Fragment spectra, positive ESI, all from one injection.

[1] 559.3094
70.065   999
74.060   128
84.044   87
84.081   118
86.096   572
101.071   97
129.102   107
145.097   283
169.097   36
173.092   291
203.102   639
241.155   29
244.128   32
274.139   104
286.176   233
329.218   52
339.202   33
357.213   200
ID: C24H43N6O9+; most likely C24H42N6O9 as [M+H]+. No structure assigned. Likely class: Polypeptides. Eluted at 3.4 min.
Ranked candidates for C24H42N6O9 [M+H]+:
- CC(C)CC(NC(=O)C(C)NC(=O)C(N)C(C)O)C(=O)NC(C)C(=O)N1CCCC1C(=O)NC(CO)C(=O)O (in silico), p=0.11
- none of these, p=0.89
Peak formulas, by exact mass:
- 329.218 C15H29N4O4+
- 286.176 C13H24N3O4+
- 274.139 C11H20N3O5+
- 203.102 C8H15N2O4+
- 173.092 C7H13N2O3+
- 145.097 C6H13N2O2+
- 129.102 C6H13N2O+
- 101.071 C4H9N2O+
- 86.096 C5H12N+
- 84.081 C5H10N+
- 84.044 C4H6NO+
- 74.060 C3H8NO+
- 70.065 C4H8N+

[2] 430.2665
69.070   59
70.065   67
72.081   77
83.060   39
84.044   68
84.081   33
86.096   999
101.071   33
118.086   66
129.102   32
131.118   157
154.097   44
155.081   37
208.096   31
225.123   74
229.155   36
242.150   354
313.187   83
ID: C19H36N5O6+; most likely C19H35N5O6 as [M+H]+. No structure assigned. Likely class: Carboxylic acids and derivatives. Eluted at 3.4 min.
Ranked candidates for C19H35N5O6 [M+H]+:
- CC(C)CC(N)C(=O)NC(CCC(N)=O)C(=O)NC(C)C(=O)NC(C(=O)O)C(C)C, p=0.24
- CCC(C)C(N)C(=O)NC(CCC(N)=O)C(=O)NC(C)C(=O)NC(C(=O)O)C(C)C (in silico), p=0.15
- none of these, p=0.61
Peak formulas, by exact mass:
- 313.187 C14H25N4O4+
- 242.150 C11H20N3O3+
- 225.123 C11H17N2O3+
- 154.097 C7H12N3O+
- 131.118 C6H15N2O+
- 118.086 C5H12NO2+
- 86.096 C5H12N+
- 84.044 C4H6NO+
- 72.081 C4H10N+
- 70.065 C4H8N+
- 69.070 C5H9+

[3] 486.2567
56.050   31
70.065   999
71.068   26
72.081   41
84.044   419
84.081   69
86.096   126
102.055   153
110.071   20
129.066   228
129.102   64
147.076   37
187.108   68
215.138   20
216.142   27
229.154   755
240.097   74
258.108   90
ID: Ion formula C21H36N5O8+; adduct and structure open. Eluted at 3.4 min.
Peak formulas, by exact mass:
- 258.108 C10H16N3O5+
- 240.097 C10H14N3O4+
- 229.154 C11H21N2O3+
- 187.108 C8H15N2O3+
- 129.102 C6H13N2O+
- 129.066 C5H9N2O2+
- 102.055 C4H8NO2+
- 86.096 C5H12N+
- 84.081 C5H10N+
- 84.044 C4H6NO+
- 72.081 C4H10N+
- 70.065 C4H8N+

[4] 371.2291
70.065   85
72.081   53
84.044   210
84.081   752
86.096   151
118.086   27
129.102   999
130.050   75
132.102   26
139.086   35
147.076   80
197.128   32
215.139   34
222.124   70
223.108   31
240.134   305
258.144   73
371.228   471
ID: Ion formula C17H31N4O5+; adduct and structure open. Eluted at 3.4 min.
Ranked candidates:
- Glu-Lys-Leu, CC(C)CC(NC(=O)C(CCCCN)NC(=O)C(N)CCC(=O)O)C(=O)O as [M+H-H2O]+, p=0.06
- CC(C)CC(NC(=O)C(CCCCN)NC(=O)C1CCC(=O)N1)C(=O)O as [M+H]+ (in silico), p=0.04
- Glu-Lys-Ile, CCC(C)C(NC(=O)C(CCCCN)NC(=O)C(N)CCC(=O)O)C(=O)O as [M+H-H2O]+, p=0.04
- none of these, p=0.86
Peak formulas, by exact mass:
- 371.228 precursor
- 258.144 C11H20N3O4+
- 240.134 C11H18N3O3+
- 222.124 C11H16N3O2+
- 147.076 C5H11N2O3+
- 130.050 C5H8NO3+
- 129.102 C6H13N2O+
- 86.096 C5H12N+
- 84.081 C5H10N+
- 84.044 C4H6NO+
- 72.081 C4H10N+
- 70.065 C4H8N+

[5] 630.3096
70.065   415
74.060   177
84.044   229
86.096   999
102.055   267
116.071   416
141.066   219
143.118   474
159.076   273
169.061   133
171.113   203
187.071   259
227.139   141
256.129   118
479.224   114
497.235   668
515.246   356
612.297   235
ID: C26H44N7O11+; most likely C26H43N7O11 as [M+H]+. No structure assigned. Eluted at 3.5 min.
Peak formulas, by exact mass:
- 612.297 C26H42N7O10+
- 515.246 C21H35N6O9+
- 497.235 C21H33N6O8+
- 256.129 C11H18N3O4+
- 227.139 C11H19N2O3+
- 187.071 C7H11N2O4+
- 171.113 C8H15N2O2+
- 169.061 C7H9N2O3+
- 159.076 C6H11N2O3+
- 143.118 C7H15N2O+
- 141.066 C6H9N2O2+
- 116.071 C5H10NO2+
- 102.055 C4H8NO2+
- 86.096 C5H12N+
- 84.044 C4H6NO+
- 74.060 C3H8NO+
- 70.065 C4H8N+

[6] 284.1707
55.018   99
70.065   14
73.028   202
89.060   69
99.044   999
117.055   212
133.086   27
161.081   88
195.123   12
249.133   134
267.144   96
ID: Ion formula C11H26NO7+; adduct and structure open. Eluted at 3.5 min.
Peak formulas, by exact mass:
- 267.144 C11H23O7+
- 249.133 C11H21O6+
- 117.055 C5H9O3+
- 99.044 C5H7O2+
- 89.060 C4H9O2+
- 73.028 C3H5O2+
- 55.018 C3H3O+

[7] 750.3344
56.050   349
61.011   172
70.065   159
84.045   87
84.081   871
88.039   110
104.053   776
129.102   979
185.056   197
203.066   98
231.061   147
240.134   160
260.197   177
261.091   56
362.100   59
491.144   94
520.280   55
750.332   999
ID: C30H52N7O13S+; most likely C30H51N7O13S as [M+H]+. No structure assigned. Likely class: Polypeptides. Eluted at 3.5 min.
Peak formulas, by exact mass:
- 750.332 precursor
- 491.144 C18H27N4O10S+
- 260.197 C12H26N3O3+
- 240.134 C11H18N3O3+
- 231.061 C8H11N2O6+
- 203.066 C7H11N2O5+
- 185.056 C7H9N2O4+
- 129.102 C6H13N2O+
- 104.053 C4H10NS+
- 88.039 C3H6NO2+
- 84.081 C5H10N+
- 84.045 C4H6NO+
- 70.065 C4H8N+
- 61.011 C2H5S+
- 56.050 C3H6N+

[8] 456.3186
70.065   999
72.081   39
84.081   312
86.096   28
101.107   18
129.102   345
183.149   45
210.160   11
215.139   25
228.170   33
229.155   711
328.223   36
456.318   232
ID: C22H42N5O5+; most likely C22H41N5O5 as [M+H]+. No structure assigned. Likely class: Carboxylic acids and derivatives. Eluted at 3.5 min.
Ranked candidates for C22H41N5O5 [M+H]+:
- CC(C)CC(NC(=O)C1CCCN1C(=O)C(NC(=O)C(N)CCCCN)C(C)C)C(=O)O (in silico), p=0.07
- CCC(C)C(NC(=O)C1CCCN1C(=O)C(NC(=O)C(N)CCCCN)C(C)C)C(=O)O (in silico), p=0.05
- none of these, p=0.88
Peak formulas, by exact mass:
- 456.318 precursor
- 229.155 C11H21N2O3+
- 183.149 C10H19N2O+
- 129.102 C6H13N2O+
- 84.081 C5H10N+
- 70.065 C4H8N+

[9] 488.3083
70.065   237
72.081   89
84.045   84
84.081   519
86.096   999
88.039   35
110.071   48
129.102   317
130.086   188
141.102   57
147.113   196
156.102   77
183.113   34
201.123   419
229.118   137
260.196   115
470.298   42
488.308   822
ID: C22H42N5O7+; most likely C22H41N5O7 as [M+H]+. No structure assigned. Likely class: Polypeptides. Eluted at 3.5 min.
Peak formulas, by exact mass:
- 488.308 precursor
- 470.298 C22H40N5O6+
- 260.196 C12H26N3O3+
- 229.118 C10H17N2O4+
- 201.123 C9H17N2O3+
- 156.102 C8H14NO2+
- 147.113 C6H15N2O2+
- 141.102 C7H13N2O+
- 130.086 C6H12NO2+
- 129.102 C6H13N2O+
- 110.071 C5H8N3+
- 86.096 C5H12N+
- 84.081 C5H10N+
- 84.045 C4H6NO+
- 72.081 C4H10N+
- 70.065 C4H8N+

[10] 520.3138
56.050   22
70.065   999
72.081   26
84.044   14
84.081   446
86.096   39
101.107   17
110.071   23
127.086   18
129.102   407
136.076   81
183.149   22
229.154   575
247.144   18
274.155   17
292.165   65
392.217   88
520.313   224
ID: C26H42N5O6+; most likely C26H41N5O6 as [M+H]+. No structure assigned. Eluted at 3.5 min.
Ranked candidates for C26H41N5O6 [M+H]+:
- CCC(C)C(NC(=O)C1CCCN1C(=O)C(Cc1ccc(O)cc1)NC(=O)C(N)CCCCN)C(=O)O (in silico), p=0.11
- CC(C)CC(NC(=O)C1CCCN1C(=O)C(Cc1ccc(O)cc1)NC(=O)C(N)CCCCN)C(=O)O (in silico), p=0.09
- none of these, p=0.80
Peak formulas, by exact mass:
- 520.313 precursor
- 392.217 C20H30N3O5+
- 292.165 C15H22N3O3+
- 229.154 C11H21N2O3+
- 136.076 C8H10NO+
- 129.102 C6H13N2O+
- 84.081 C5H10N+
- 70.065 C4H8N+

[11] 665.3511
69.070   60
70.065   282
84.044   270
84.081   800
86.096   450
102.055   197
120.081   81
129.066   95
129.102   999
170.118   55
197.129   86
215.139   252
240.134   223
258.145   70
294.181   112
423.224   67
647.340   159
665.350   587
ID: C31H49N6O10+; most likely C31H48N6O10 as [M+H]+. No structure assigned. Likely class: Carboxylic acids and derivatives. Eluted at 3.5 min.
Ranked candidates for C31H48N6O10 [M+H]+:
- CCC(C)C(NC(=O)C(N)CCC(=O)O)C(=O)NC(CCC(=O)O)C(=O)NC(CCCCN)C(=O)NC(Cc1ccccc1)C(=O)O (in silico), p=0.21
- none of these, p=0.79
Peak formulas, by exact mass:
- 665.350 precursor
- 647.340 C31H47N6O9+
- 294.181 C15H24N3O3+
- 258.145 C11H20N3O4+
- 240.134 C11H18N3O3+
- 215.139 C10H19N2O3+
- 197.129 C10H17N2O2+
- 170.118 C9H16NO2+
- 129.102 C6H13N2O+
- 129.066 C5H9N2O2+
- 120.081 C8H10N+
- 102.055 C4H8NO2+
- 86.096 C5H12N+
- 84.081 C5H10N+
- 84.044 C4H6NO+
- 70.065 C4H8N+
- 69.070 C5H9+

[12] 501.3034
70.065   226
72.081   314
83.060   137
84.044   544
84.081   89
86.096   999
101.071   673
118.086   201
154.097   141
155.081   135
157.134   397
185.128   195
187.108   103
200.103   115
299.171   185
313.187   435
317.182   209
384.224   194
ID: C22H41N6O7+; most likely C22H40N6O7 as [M+H]+. No structure assigned. Likely class: Carboxylic acids and derivatives. Eluted at 3.6 min.
Ranked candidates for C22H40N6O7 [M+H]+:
- CCC(C)C(NC(=O)C(C)N)C(=O)NC(CCC(N)=O)C(=O)NC(C)C(=O)NC(C(=O)O)C(C)C, p=0.16
- CC(C)CC(NC(=O)C(C)N)C(=O)NC(CCC(N)=O)C(=O)NC(C)C(=O)NC(C(=O)O)C(C)C (in silico), p=0.06
- none of these, p=0.78
Peak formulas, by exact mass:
- 384.224 C17H30N5O5+
- 317.182 C13H25N4O5+
- 313.187 C14H25N4O4+
- 299.171 C13H23N4O4+
- 200.103 C8H14N3O3+
- 187.108 C8H15N2O3+
- 185.128 C9H17N2O2+
- 157.134 C8H17N2O+
- 155.081 C7H11N2O2+
- 154.097 C7H12N3O+
- 118.086 C5H12NO2+
- 101.071 C4H9N2O+
- 86.096 C5H12N+
- 84.081 C5H10N+
- 84.044 C4H6NO+
- 83.060 C4H7N2+
- 72.081 C4H10N+
- 70.065 C4H8N+

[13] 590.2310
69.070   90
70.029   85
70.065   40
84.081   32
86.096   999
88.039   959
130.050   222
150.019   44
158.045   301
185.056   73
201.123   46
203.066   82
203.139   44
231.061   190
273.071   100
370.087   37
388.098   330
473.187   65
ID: C23H36N5O13+; most likely C23H35N5O13 as [M+H]+. No structure assigned. Likely class: Carboxylic acids and derivatives. Eluted at 3.6 min.
Ranked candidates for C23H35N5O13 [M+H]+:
- CCC(C)C(NC(=O)C(CC(=O)O)NC(=O)C(CC(=O)O)NC(=O)C(CC(=O)O)NC(C)=O)C(=O)NC(C)C(=O)O (in silico), p=0.19
- none of these, p=0.81
Peak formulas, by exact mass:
- 473.187 C19H29N4O10+
- 388.098 C14H18N3O10+
- 273.071 C10H13N2O7+
- 231.061 C8H11N2O6+
- 203.139 C9H19N2O3+
- 203.066 C7H11N2O5+
- 201.123 C9H17N2O3+
- 185.056 C7H9N2O4+
- 158.045 C6H8NO4+
- 150.019 C7H4NO3+
- 130.050 C5H8NO3+
- 88.039 C3H6NO2+
- 86.096 C5H12N+
- 70.065 C4H8N+
- 70.029 C3H4NO+
- 69.070 C5H9+

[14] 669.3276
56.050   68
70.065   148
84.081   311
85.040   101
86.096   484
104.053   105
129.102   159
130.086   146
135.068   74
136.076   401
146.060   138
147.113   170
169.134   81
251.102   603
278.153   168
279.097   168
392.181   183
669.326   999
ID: C30H49N6O9S+; most likely C30H48N6O9S as [M+H]+. No structure assigned. Likely class: Polypeptides. Eluted at 3.6 min.
Ranked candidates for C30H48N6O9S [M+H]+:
- CSCCC(NC(=O)C(CC(C)C)NC(=O)C(Cc1ccc(O)cc1)NC(=O)C(N)CC(=O)O)C(=O)NC(CCCCN)C(=O)O (in silico), p=0.15
- CCC(C)C(NC(=O)C(Cc1ccc(O)cc1)NC(=O)C(N)CC(=O)O)C(=O)NC(CCSC)C(=O)NC(CCCCN)C(=O)O (in silico), p=0.07
- none of these, p=0.78
Peak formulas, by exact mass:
- 669.326 precursor
- 279.097 C13H15N2O5+
- 251.102 C12H15N2O4+
- 169.134 C9H17N2O+
- 147.113 C6H15N2O2+
- 146.060 C9H8NO+
- 136.076 C8H10NO+
- 135.068 C8H9NO+•
- 130.086 C6H12NO2+
- 129.102 C6H13N2O+
- 104.053 C4H10NS+
- 86.096 C5H12N+
- 85.040 C3H5N2O+
- 84.081 C5H10N+
- 70.065 C4H8N+
- 56.050 C3H6N+

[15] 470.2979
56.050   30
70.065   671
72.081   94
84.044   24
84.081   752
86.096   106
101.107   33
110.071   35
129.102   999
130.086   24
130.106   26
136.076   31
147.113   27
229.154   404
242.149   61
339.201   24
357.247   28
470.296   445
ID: Ion formula C22H40N5O6+; adduct and structure open. Eluted at 3.6 min.
Peak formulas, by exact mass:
- 470.296 precursor
- 242.149 C11H20N3O3+
- 229.154 C11H21N2O3+
- 129.102 C6H13N2O+
- 86.096 C5H12N+
- 84.081 C5H10N+
- 72.081 C4H10N+
- 70.065 C4H8N+

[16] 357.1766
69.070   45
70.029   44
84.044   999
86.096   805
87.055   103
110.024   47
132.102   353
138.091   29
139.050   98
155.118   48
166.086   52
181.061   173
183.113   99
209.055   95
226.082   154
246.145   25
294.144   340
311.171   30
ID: C15H25N4O6+; most likely C15H24N4O6 as [M+H]+. No structure assigned. Eluted at 3.6 min.
Peak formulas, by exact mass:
- 294.144 C14H20N3O4+
- 226.082 C9H12N3O4+
- 209.055 C9H9N2O4+
- 183.113 C9H15N2O2+
- 181.061 C8H9N2O3+
- 166.086 C9H12NO2+
- 155.118 C8H15N2O+
- 139.050 C6H7N2O2+
- 132.102 C6H14NO2+
- 110.024 C5H4NO2+
- 87.055 C3H7N2O+
- 86.096 C5H12N+
- 84.044 C4H6NO+
- 70.029 C3H4NO+
- 69.070 C5H9+

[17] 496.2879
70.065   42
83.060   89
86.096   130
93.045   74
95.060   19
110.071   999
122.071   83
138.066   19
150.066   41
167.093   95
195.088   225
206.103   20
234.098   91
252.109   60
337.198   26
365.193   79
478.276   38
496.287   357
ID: C22H38N7O6+; most likely C22H37N7O6 as [M+H]+. No structure assigned. Likely class: Polypeptides. Eluted at 3.6 min.
Peak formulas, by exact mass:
- 496.287 precursor
- 365.193 C16H25N6O4+
- 252.109 C10H14N5O3+
- 195.088 C8H11N4O2+
- 167.093 C7H11N4O+
- 150.066 C7H8N3O+
- 122.071 C6H8N3+
- 110.071 C5H8N3+
- 93.045 C5H5N2+
- 86.096 C5H12N+
- 83.060 C4H7N2+
- 70.065 C4H8N+

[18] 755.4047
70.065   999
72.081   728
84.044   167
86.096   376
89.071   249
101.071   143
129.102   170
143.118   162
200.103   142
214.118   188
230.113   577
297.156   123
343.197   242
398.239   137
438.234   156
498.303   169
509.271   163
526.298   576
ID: C32H55N10O11+; most likely C32H54N10O11 as [M+H]+. No structure assigned. Likely class: Polypeptides. Eluted at 3.7 min.
Peak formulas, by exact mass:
- 230.113 C9H16N3O4+
- 214.118 C9H16N3O3+
- 200.103 C8H14N3O3+
- 143.118 C7H15N2O+
- 129.102 C6H13N2O+
- 101.071 C4H9N2O+
- 89.071 C3H9N2O+
- 86.096 C5H12N+
- 84.044 C4H6NO+
- 72.081 C4H10N+
- 70.065 C4H8N+

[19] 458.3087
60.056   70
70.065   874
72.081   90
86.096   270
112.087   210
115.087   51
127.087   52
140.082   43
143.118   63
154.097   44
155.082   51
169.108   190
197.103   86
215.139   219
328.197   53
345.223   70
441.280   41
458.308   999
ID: C20H40N7O5+; most likely C20H39N7O5 as [M+H]+. No structure assigned. Eluted at 3.7 min.
Peak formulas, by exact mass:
- 458.308 precursor
- 441.280 C20H37N6O5+
- 345.223 C14H29N6O4+
- 328.197 C14H26N5O4+
- 215.139 C10H19N2O3+
- 197.103 C8H13N4O2+
- 169.108 C7H13N4O+
- 155.082 C7H11N2O2+
- 154.097 C7H12N3O+
- 143.118 C7H15N2O+
- 140.082 C6H10N3O+
- 127.087 C6H11N2O+
- 115.087 C5H11N2O+
- 112.087 C5H10N3+
- 86.096 C5H12N+
- 72.081 C4H10N+
- 70.065 C4H8N+

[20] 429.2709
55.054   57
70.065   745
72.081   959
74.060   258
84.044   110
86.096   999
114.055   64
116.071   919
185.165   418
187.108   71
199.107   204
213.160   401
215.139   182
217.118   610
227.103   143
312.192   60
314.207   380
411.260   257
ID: C20H37N4O6+; most likely C20H36N4O6 as [M+H]+. No structure assigned. Eluted at 3.7 min.
Ranked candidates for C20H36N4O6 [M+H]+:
- CC(C)CC(NC(=O)C(N)C(C)C)C(=O)NC(C(=O)N1CCCC1C(=O)O)C(C)O (in silico), p=0.20
- none of these, p=0.80
Peak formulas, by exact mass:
- 411.260 C20H35N4O5+
- 314.207 C15H28N3O4+
- 312.192 C15H26N3O4+
- 227.103 C10H15N2O4+
- 217.118 C9H17N2O4+
- 215.139 C10H19N2O3+
- 213.160 C11H21N2O2+
- 199.107 C9H15N2O3+
- 187.108 C8H15N2O3+
- 185.165 C10H21N2O+
- 116.071 C5H10NO2+
- 114.055 C5H8NO2+
- 86.096 C5H12N+
- 84.044 C4H6NO+
- 74.060 C3H8NO+
- 72.081 C4H10N+
- 70.065 C4H8N+
- 55.054 C4H7+

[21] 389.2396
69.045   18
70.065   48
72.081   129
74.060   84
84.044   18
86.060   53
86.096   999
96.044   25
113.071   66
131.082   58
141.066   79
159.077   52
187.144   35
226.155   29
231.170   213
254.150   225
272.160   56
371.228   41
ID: C17H33N4O6+; most likely C17H32N4O6 as [M+H]+. No structure assigned. Likely class: Polypeptides. Eluted at 3.7 min.
Ranked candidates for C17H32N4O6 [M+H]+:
- CC(C)CC(NC(=O)C(NC(=O)CN)C(C)O)C(=O)NC(C(=O)O)C(C)C (in silico), p=0.16
- none of these, p=0.84
Peak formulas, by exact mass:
- 371.228 C17H31N4O5+
- 272.160 C12H22N3O4+
- 254.150 C12H20N3O3+
- 231.170 C11H23N2O3+
- 159.077 C6H11N2O3+
- 141.066 C6H9N2O2+
- 131.082 C5H11N2O2+
- 113.071 C5H9N2O+
- 86.096 C5H12N+
- 86.060 C4H8NO+
- 74.060 C3H8NO+
- 72.081 C4H10N+
- 70.065 C4H8N+

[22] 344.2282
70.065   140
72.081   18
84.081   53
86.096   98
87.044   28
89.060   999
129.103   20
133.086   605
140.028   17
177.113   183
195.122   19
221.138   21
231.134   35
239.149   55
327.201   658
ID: C14H30O8, seen as [M+NH4]+; assigned to heptaethylene glycol, OCCOCCOCCOCCOCCOCCOCCO. Likely class: Organooxygen compounds. Eluted at 3.7 min.
Ranked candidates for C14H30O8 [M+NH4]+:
- heptaethylene glycol, OCCOCCOCCOCCOCCOCCOCCO, p=0.94
- none of these, p=0.06
Peak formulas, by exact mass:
- 327.201 C14H31O8+
- 239.149 C10H23O6+ from *OCCOCCOCCOCCOCCO
- 177.113 C8H17O4+ from *CCOCCOCCOCCO
- 133.086 C6H13O3+ from *CCOCCOCCO
- 89.060 C4H9O2+ from *CCOCCO

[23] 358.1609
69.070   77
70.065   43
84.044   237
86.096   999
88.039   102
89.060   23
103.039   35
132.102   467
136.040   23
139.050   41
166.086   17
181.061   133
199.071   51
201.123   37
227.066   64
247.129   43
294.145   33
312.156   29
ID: C15H24N3O7+; most likely C15H23N3O7 as [M+H]+. No structure assigned. Eluted at 3.7 min.
Ranked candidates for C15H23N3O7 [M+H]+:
- CCC(C)C(NC(=O)C(CC(=O)O)NC(=O)C1CCC(=O)N1)C(=O)O (in silico), p=0.14
- none of these, p=0.86
Peak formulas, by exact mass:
- 247.129 C10H19N2O5+
- 227.066 C9H11N2O5+
- 199.071 C8H11N2O4+
- 181.061 C8H9N2O3+
- 139.050 C6H7N2O2+
- 132.102 C6H14NO2+
- 88.039 C3H6NO2+
- 86.096 C5H12N+
- 84.044 C4H6NO+
- 70.065 C4H8N+
- 69.070 C5H9+

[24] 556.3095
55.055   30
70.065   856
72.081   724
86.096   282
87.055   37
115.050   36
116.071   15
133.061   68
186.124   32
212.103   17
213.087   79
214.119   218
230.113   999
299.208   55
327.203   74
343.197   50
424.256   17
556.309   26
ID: C24H42N7O8+; most likely C24H41N7O8 as [M+H]+. No structure assigned. Likely class: Polypeptides. Eluted at 3.7 min.
Peak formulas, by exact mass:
- 556.309 precursor
- 343.197 C15H27N4O5+
- 299.208 C14H27N4O3+
- 230.113 C9H16N3O4+
- 214.119 C9H16N3O3+
- 213.087 C9H13N2O4+
- 133.061 C4H9N2O3+
- 86.096 C5H12N+
- 72.081 C4H10N+
- 70.065 C4H8N+

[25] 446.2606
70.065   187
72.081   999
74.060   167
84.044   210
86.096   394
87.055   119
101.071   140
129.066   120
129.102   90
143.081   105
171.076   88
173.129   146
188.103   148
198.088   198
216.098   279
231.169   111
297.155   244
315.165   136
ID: C19H36N5O7+; most likely C19H35N5O7 as [M+H]+. No structure assigned. Eluted at 3.7 min.
Ranked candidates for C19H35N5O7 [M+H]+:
- CC(C)CC(NC(=O)C(NC(=O)C(NC(=O)C(N)CC(N)=O)C(C)O)C(C)C)C(=O)O (in silico), p=0.17
- CCC(C)C(NC(=O)C(NC(=O)C(NC(=O)C(N)CC(N)=O)C(C)O)C(C)C)C(=O)O (in silico), p=0.04
- none of these, p=0.79
Peak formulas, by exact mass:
- 315.165 C13H23N4O5+
- 297.155 C13H21N4O4+
- 216.098 C8H14N3O4+
- 198.088 C8H12N3O3+
- 188.103 C7H14N3O3+
- 173.129 C8H17N2O2+
- 171.076 C7H11N2O3+
- 143.081 C6H11N2O2+
- 129.102 C6H13N2O+
- 129.066 C5H9N2O2+
- 101.071 C4H9N2O+
- 87.055 C3H7N2O+
- 86.096 C5H12N+
- 84.044 C4H6NO+
- 74.060 C3H8NO+
- 72.081 C4H10N+
- 70.065 C4H8N+

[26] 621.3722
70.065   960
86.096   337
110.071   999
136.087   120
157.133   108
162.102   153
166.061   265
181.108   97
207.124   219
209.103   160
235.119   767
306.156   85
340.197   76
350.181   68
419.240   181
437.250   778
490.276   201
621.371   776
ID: C29H49N8O7+; most likely C29H48N8O7 as [M+H]+. No structure assigned. Likely class: Polypeptides. Eluted at 3.7 min.
Peak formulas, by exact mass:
- 621.371 precursor
- 490.276 C23H36N7O5+
- 437.250 C20H33N6O5+
- 419.240 C20H31N6O4+
- 350.181 C16H24N5O4+
- 340.197 C15H26N5O4+
- 235.119 C11H15N4O2+
- 209.103 C9H13N4O2+
- 207.124 C10H15N4O+
- 181.108 C8H13N4O+
- 166.061 C7H8N3O2+
- 162.102 C9H12N3+
- 157.133 C8H17N2O+
- 136.087 C7H10N3+
- 110.071 C5H8N3+
- 86.096 C5H12N+
- 70.065 C4H8N+

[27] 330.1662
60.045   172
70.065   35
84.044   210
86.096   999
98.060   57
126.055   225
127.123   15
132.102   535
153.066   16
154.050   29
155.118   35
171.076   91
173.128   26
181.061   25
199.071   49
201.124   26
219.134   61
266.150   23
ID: C14H24N3O6+; most likely C14H23N3O6 as [M+H]+. No structure assigned. Likely class: Carboxylic acids and derivatives. Eluted at 3.7 min.
Ranked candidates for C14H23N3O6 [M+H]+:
- CC(C)CC(NC(=O)C(CO)NC(=O)C1CCC(=O)N1)C(=O)O (in silico), p=0.07
- CCC(C)C(NC(=O)C(CO)NC(=O)C1CCC(=O)N1)C(=O)O (in silico), p=0.07
- none of these, p=0.86
Peak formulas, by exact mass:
- 219.134 C9H19N2O4+
- 199.071 C8H11N2O4+
- 171.076 C7H11N2O3+
- 132.102 C6H14NO2+
- 126.055 C6H8NO2+
- 98.060 C5H8NO+
- 86.096 C5H12N+
- 84.044 C4H6NO+
- 60.045 C2H6NO+

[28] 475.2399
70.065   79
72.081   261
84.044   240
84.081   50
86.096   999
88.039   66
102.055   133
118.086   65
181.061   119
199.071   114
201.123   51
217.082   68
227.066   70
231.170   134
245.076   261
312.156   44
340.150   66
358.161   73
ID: C20H35N4O9+; most likely C20H34N4O9 as [M+H]+. No structure assigned. Likely class: Polypeptides. Eluted at 3.7 min.
Peak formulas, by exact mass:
- 358.161 C15H24N3O7+
- 340.150 C15H22N3O6+
- 312.156 C14H22N3O5+
- 245.076 C9H13N2O6+
- 231.170 C11H23N2O3+
- 227.066 C9H11N2O5+
- 217.082 C8H13N2O5+
- 201.123 C9H17N2O3+
- 199.071 C8H11N2O4+
- 181.061 C8H9N2O3+
- 118.086 C5H12NO2+
- 102.055 C4H8NO2+
- 88.039 C3H6NO2+
- 86.096 C5H12N+
- 84.081 C5H10N+
- 84.044 C4H6NO+
- 72.081 C4H10N+
- 70.065 C4H8N+

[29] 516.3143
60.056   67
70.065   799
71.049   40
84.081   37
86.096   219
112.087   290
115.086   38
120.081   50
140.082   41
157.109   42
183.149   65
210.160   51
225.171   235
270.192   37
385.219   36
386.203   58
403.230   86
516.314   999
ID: C22H42N7O7+; most likely C22H41N7O7 as [M+H]+. No structure assigned. Eluted at 3.7 min.
Peak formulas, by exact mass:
- 516.314 precursor
- 403.230 C16H31N6O6+
- 386.203 C16H28N5O6+
- 385.219 C16H29N6O5+
- 270.192 C12H24N5O2+
- 225.171 C11H21N4O+
- 210.160 C11H20N3O+
- 183.149 C10H19N2O+
- 157.109 C6H13N4O+
- 140.082 C6H10N3O+
- 120.081 C8H10N+
- 115.086 C5H11N2O+
- 112.087 C5H10N3+
- 86.096 C5H12N+
- 84.081 C5H10N+
- 71.049 C4H7O+
- 70.065 C4H8N+

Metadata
Organism or sample type: Homo sapiens
Acquired on: Q Exactive
Clinical group: cystic fibrosis
Treatment: before Trikafta
Study: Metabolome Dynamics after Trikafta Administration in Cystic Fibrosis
